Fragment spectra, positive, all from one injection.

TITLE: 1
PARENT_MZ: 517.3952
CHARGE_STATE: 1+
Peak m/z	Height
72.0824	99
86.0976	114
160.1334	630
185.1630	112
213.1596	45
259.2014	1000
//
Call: Ion formula C26H53N4O6+; adduct and structure open. Likely class: Carboxylic acids and derivatives. Elutes at 13.2 min.
Annotated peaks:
259.2014: C13H27N2O3+
213.1596: C11H21N2O2+
160.1334: C8H18NO2+
86.0976: C5H12N+

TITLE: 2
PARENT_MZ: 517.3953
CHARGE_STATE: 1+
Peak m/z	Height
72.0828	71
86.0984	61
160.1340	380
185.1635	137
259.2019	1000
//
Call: Ion formula C26H53N4O6+; adduct and structure open. Likely class: Carboxylic acids and derivatives. Elutes at 13.3 min.
Annotated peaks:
259.2019: C13H27N2O3+
160.1340: C8H18NO2+

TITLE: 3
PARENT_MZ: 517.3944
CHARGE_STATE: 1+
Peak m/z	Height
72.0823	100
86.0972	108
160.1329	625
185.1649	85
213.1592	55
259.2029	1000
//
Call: Ion formula C26H53N4O6+; adduct and structure open. Likely class: Carboxylic acids and derivatives. Elutes at 13.3 min.
Annotated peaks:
259.2029: C13H27N2O3+
213.1592: C11H21N2O2+
185.1649: C10H21N2O+
160.1329: C8H18NO2+
86.0972: C5H12N+

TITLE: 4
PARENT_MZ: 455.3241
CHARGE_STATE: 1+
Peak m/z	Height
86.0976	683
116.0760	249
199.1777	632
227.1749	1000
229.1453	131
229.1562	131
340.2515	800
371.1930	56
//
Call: C23H43N4O5+; most likely C23H42N4O5 as [M+H]+. No structure assigned. Elutes at 13.6 min.
Annotated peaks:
340.2515: C22H32N2O+•
229.1562: C11H21N2O3+
227.1749: C12H23N2O2+
86.0976: C5H12N+

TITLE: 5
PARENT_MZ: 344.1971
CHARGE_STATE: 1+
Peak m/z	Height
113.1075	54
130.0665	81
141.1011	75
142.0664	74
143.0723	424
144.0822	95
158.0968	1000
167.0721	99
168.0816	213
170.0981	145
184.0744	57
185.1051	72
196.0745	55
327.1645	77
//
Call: C19H26N3O3+; most likely C19H25N3O3 as [M+H]+. No structure assigned. Elutes at 13.6 min.
Chance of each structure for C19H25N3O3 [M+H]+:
CC(C)CC(NC(=O)C1Cc2c([nH]c3ccccc23)C(C)N1)C(=O)O (in silico) (0.08)
CCC(C)C(NC(=O)C1Cc2c([nH]c3ccccc23)C(C)N1)C(=O)O (in silico) (0.05)
something else (0.87)
Annotated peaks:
168.0816: C12H10N+ (loss of C7H16N2O3)
158.0968: C11H12N+ (loss of C8H14N2O3)
144.0822: C10H10N+
143.0723: C10H9N+•
142.0664: C10H8N+
130.0665: C9H8N+
113.1075: C6H13N2+

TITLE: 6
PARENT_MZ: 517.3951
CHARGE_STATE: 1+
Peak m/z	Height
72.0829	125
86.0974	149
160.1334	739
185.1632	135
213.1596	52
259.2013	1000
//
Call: Ion formula C26H53N4O6+; adduct and structure open. Elutes at 13.2 min.
Annotated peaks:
259.2013: C13H27N2O3+
213.1596: C11H21N2O2+
160.1334: C8H18NO2+
86.0974: C5H12N+

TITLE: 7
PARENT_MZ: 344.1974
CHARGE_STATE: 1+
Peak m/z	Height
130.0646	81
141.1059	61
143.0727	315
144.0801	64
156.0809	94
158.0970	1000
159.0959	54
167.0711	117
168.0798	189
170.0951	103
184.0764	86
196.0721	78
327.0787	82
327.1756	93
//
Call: C19H26N3O3+; most likely C19H25N3O3 as [M+H]+. No structure assigned. Elutes at 13.7 min.
Chance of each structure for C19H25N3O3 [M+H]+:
CC(C)CC(NC(=O)C1Cc2c([nH]c3ccccc23)C(C)N1)C(=O)O (in silico) (0.08)
CCC(C)C(NC(=O)C1Cc2c([nH]c3ccccc23)C(C)N1)C(=O)O (in silico) (0.05)
something else (0.87)
Annotated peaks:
196.0721: C8H10N3O3+ (loss of C11H16)
184.0764: C12H10NO+ (loss of C7H16N2O2)
167.0711: C9H11O3+ (loss of C10H15N3)
158.0970: C11H12N+ (loss of C8H14N2O3)
156.0809: C11H10N+ (loss of C8H16N2O3)
144.0801: C10H10N+
143.0727: C10H9N+•
130.0646: C9H8N+

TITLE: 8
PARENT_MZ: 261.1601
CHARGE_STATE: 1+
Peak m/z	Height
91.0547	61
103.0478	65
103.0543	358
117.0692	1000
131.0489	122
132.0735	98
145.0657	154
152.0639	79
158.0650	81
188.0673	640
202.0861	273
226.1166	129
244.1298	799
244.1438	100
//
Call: Ion formula C15H21N2O2+; adduct and structure open. Elutes at 13.4 min.
Annotated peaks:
202.0861: C12H12NO2+ (loss of C3H9N)
145.0657: C10H9O+ (loss of C5H12N2O)
131.0489: C9H7O+ (loss of C6H14N2O)
117.0692: C9H9+ (loss of C6H12N2O2)
103.0543: C8H7+ (loss of C7H14N2O2)
91.0547: C7H7+ (loss of C8H14N2O2)

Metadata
Source given for the study: vinegar
MS platform: Agilent 5977B,  TripleTOF5600
Sample: material: commercial vinegar
Title: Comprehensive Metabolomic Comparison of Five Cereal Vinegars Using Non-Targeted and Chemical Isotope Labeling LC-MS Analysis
